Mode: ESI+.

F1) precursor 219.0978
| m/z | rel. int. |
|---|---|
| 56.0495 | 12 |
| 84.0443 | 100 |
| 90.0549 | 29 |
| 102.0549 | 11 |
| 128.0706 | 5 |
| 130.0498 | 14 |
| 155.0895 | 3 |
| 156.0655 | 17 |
Level 2: Gamma-Glutamylalanine | C8H14N2O5 | [M+H]+ | C(N)(CCC(=O)NC(C)C(=O)O)C(=O)O. Observed at 0.9 min.
Annotated peaks: m/z 156.0655 C7H10NO3+ (CH5NO2 lost); m/z 130.0498 C5H8NO3+ (C3H7NO2 lost); m/z 128.0706 C6H10NO2+ (C2H5NO3 lost); m/z 102.0549 C4H8NO2+ from *CCC(N)C(=O)O; m/z 90.0549 C3H8NO2+; m/z 84.0443 C4H6NO+; m/z 56.0495 C3H6N+

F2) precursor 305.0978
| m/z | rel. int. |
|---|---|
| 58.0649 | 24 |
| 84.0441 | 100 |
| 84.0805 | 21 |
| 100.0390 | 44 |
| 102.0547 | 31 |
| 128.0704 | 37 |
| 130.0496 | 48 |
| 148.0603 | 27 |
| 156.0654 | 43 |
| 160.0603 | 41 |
C11H17N2O8+; most likely C11H16N2O8 as [M+H]+. No structure assigned. Observed at 0.9 min.
Annotated peaks: m/z 160.0603 C6H10NO4+; m/z 156.0654 C7H10NO3+; m/z 148.0603 C5H10NO4+; m/z 130.0496 C5H8NO3+; m/z 128.0704 C6H10NO2+; m/z 102.0547 C4H8NO2+; m/z 100.0390 C4H6NO2+; m/z 84.0805 C5H10N+; m/z 84.0441 C4H6NO+; m/z 58.0649 C3H8N+

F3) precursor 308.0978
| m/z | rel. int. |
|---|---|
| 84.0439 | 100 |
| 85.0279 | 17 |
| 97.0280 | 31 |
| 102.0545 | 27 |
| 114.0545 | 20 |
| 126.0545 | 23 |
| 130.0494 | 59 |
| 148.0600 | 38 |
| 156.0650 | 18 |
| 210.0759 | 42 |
C11H18NO9+; most likely C11H17NO9 as [M+H]+. No structure assigned. Likely class: Carboxylic acids and derivatives. Observed at 0.9 min.
Candidates, with the chance of each: O=C(O)CCC(NCC(O)C(O)C(O)C(O)C(=O)O)C(=O)O as [M+H-H2O]+ (0.07); O=C(O)CCC(N=CC1(O)OCC(O)C(O)C1O)C(=O)O as [M+H]+ (0.06); O=C(O)CCC(NCC1(O)OC(CO)C(=O)C1O)C(=O)O as [M+H]+ (in silico) (0.05); none of these (0.82)
Annotated peaks: m/z 210.0759 C10H12NO4+ (CH6O5 lost); m/z 156.0650 C7H10NO3+; m/z 148.0600 C5H10NO4+; m/z 130.0494 C5H8NO3+; m/z 126.0545 C6H8NO2+; m/z 114.0545 C5H8NO2+; m/z 102.0545 C4H8NO2+; m/z 97.0280 C5H5O2+; m/z 85.0279 C4H5O2+; m/z 84.0439 C4H6NO+

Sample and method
Source: Amycolatopsis japonicum
MS platform: Orbitrap ID-X
Preparation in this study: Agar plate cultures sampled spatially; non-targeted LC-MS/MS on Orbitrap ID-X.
Run details: setting: agar plate
Title: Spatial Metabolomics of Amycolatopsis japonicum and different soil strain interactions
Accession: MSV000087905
